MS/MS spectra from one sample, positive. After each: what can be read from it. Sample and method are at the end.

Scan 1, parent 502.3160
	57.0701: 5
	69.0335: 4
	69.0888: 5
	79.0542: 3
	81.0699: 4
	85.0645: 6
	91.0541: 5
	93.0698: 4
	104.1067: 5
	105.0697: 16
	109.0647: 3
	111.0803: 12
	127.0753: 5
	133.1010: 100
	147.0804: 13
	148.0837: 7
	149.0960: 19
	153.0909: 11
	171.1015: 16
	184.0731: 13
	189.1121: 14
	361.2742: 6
C29H40O6, [M+NH4]+: CCCc1ccc(C2OC(C(O)CO)C3OC(c4ccc(CCC)cc4)OC(CCC)C3O2)cc1 or an isomer (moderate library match). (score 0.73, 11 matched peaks). Collision energy 27.5.
Peaks: 189.1121 C9H17O4+; 171.1015 C9H15O3+; 153.0909 C9H13O2+; 149.0960 C10H13O+; 147.0804 C10H11O+; 133.1010 C10H13+; 109.0647 C7H9O+; 105.0697 C8H9+; 91.0541 C7H7+; 85.0645 C5H9O+; 79.0542 C6H7+

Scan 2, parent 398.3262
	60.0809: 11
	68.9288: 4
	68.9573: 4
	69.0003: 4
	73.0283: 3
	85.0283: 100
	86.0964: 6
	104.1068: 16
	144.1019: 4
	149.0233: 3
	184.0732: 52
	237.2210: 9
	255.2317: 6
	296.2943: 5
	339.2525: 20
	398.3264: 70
[M+H]+ of CAR 16:1, C23H43NO4 (rule-based lipid annotation). Collision energy 27.5.
Peaks: 398.3264 precursor; 339.2525 C20H35O4+ loss of C3H9N; 296.2943 C19H38NO+ loss of C4H6O3; 255.2317 C16H31O2+ loss of C7H13NO2; 237.2210 C16H29O+ loss of C7H15NO3; 104.1068 C5H14NO+; 86.0964 C5H12N+; 85.0283 C4H5O2+; 60.0809 C3H10N+

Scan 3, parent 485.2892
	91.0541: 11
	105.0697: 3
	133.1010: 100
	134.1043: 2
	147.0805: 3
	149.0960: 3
[M+H]+ of C29H40O6; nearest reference CCCc1ccc(C2OC(C(O)CO)C3OC(c4ccc(CCC)cc4)OC(CCC)C3O2)cc1, or a close isomer. Collision energy 27.5.
Peaks: 149.0960 C10H13O+; 147.0805 C10H11O+; 133.1010 C10H13+; 105.0697 C8H9+; 91.0541 C7H7+

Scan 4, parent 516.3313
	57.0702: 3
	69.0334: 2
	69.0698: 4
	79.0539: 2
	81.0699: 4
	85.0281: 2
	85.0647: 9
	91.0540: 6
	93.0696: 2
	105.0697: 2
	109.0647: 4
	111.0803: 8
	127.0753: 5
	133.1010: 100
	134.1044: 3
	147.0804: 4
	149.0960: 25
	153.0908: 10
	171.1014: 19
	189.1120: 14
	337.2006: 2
Tentative composition C30H46NO6+. (p = 0.76). Collision energy 27.5.
Peaks: 189.1120 C9H17O4+; 171.1014 C9H15O3+; 153.0908 C9H13O2+; 149.0960 C10H13O+; 133.1010 C10H13+; 127.0753 C7H11O2+; 111.0803 C7H11O+; 91.0540 C7H7+; 85.0647 C5H9O+

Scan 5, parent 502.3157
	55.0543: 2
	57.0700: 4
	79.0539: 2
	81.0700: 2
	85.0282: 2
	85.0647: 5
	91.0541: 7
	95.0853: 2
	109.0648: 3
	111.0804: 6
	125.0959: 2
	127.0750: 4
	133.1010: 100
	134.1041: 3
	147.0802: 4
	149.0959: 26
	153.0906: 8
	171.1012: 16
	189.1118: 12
Level 3: C29H40O6 | [M+NH4]+ | CCCc1ccc(C2OC(C(O)CO)C3OC(c4ccc(CCC)cc4)OC(CCC)C3O2)cc1 or isomer. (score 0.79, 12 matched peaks). Collision energy 27.5.
Peaks: 189.1118 C9H17O4+; 171.1012 C9H15O3+; 153.0906 C9H13O2+; 149.0959 C10H13O+; 147.0802 C10H11O+; 133.1010 C10H13+; 109.0648 C7H9O+; 91.0541 C7H7+; 85.0647 C5H9O+; 79.0539 C6H7+

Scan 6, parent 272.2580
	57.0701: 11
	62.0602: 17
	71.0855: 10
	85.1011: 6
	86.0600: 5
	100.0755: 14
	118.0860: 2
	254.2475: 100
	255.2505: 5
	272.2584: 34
Ion C16H34NO2+, likely [M+H]+ of C16H33NO2; structure open. (p = 0.80). Collision energy 27.5.
Structure candidates for C16H33NO2 [M+H]+, most likely first: CCCCCCCCCCCCN1CCOC(O)C1 (in silico) (0.11); something else (0.89)
Peaks: 272.2584 precursor; 254.2475 C16H32NO+ loss of H2O; 100.0755 C5H10NO+ loss of C11H24O; 86.0600 C4H8NO+ loss of C12H26O; 85.1011 C6H13+ loss of C10H21NO2; 71.0855 C5H11+; 62.0602 C2H8NO+; 57.0701 C4H9+

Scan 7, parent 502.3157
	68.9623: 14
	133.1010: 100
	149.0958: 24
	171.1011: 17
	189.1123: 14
[M+NH4]+ of C29H40O6: CCCc1ccc(C2OC(C(O)CO)C3OC(c4ccc(CCC)cc4)OC(CCC)C3O2)cc1. (p = 0.93). Collision energy 27.5.
Structure candidates for C29H40O6 [M+NH4]+, most likely first: CCCc1ccc(C2OC(C(O)CO)C3OC(c4ccc(CCC)cc4)OC(CCC)C3O2)cc1 (0.93); something else (0.07)
Peaks: 189.1123 C9H17O4+; 171.1011 C9H15O3+; 149.0958 C10H13O+; 133.1010 C10H13+

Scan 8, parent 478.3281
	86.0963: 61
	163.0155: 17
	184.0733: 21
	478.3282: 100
The ion is C24H49NO6P+. (p = 1.00). Collision energy 27.5.
Peaks: 478.3282 precursor; 163.0155 C5H8O4P+; 86.0963 C5H12N+
